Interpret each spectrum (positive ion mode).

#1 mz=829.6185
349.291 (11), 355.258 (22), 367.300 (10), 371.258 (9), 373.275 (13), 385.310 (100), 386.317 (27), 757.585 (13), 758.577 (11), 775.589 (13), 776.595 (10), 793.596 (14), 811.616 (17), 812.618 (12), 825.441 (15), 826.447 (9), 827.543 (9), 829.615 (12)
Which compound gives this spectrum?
Unassigned. It comes off at 6.6 min.

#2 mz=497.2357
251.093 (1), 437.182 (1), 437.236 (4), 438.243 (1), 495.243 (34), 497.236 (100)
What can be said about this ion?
No annotation. It comes off at 2.8 min.

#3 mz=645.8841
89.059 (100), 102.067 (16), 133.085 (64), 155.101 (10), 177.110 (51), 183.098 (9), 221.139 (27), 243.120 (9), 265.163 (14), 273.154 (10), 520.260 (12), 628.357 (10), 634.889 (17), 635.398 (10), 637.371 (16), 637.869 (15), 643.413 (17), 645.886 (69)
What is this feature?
No confident match or formula. It comes off at 3.7 min.

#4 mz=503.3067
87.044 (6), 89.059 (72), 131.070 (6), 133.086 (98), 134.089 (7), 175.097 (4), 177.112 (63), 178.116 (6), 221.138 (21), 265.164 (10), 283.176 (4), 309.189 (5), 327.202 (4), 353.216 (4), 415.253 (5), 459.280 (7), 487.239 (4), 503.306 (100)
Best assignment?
[M+H]+ of undecaethylene glycol (C22H46O12); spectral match. OCCOCCOCCOCCOCCOCCOCCOCCOCCOCCOCCO A positional isomer or stereoisomer could give the same spectrum. Class: Organic oxygen compounds / Organooxygen compounds. It comes off at 2.8 min.
Annotated peaks: m/z 87.044 C4H7O2+; m/z 89.059 C4H9O2+ from *CCOCCO; m/z 131.070 C6H11O3+; m/z 133.086 C6H13O3+ from *CCOCCOCCO; m/z 175.097 C8H15O4+; m/z 177.112 C8H17O4+ from *CCOCCOCCOCCO; m/z 221.138 C10H21O5+ from *CCOCCOCCOCCOCCO; m/z 265.164 C12H25O6+ from *CCOCCOCCOCCOCCOCCO; m/z 283.176 C12H27O7+ from *OCCOCCOCCOCCOCCOCCO; m/z 327.202 C14H31O8+ from *OCCOCCOCCOCCOCCOCCOCCO; m/z 503.306 C22H47O12+ precursor

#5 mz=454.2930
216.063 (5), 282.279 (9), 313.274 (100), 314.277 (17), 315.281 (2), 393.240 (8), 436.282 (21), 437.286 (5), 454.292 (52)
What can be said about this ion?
[M+H]+ of LPE 16:0, C21H44NO7P (rule-based lipid annotation). Branching and the place of the chain on the backbone are not determined. It comes off at 5.8 min.
Annotated peaks: m/z 216.063 C5H15NO6P+; m/z 282.279 C18H36NO+; m/z 313.274 C19H37O3+; m/z 393.240 C19H38O6P+; m/z 436.282 C21H43NO6P+; m/z 454.292 C21H45NO7P+ precursor

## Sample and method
Species: Homo sapiens
Instrument: maXis
Study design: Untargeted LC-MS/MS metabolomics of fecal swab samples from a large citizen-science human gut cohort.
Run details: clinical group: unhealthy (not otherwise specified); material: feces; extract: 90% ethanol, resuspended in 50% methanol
Study: AmericanGut3K dataset
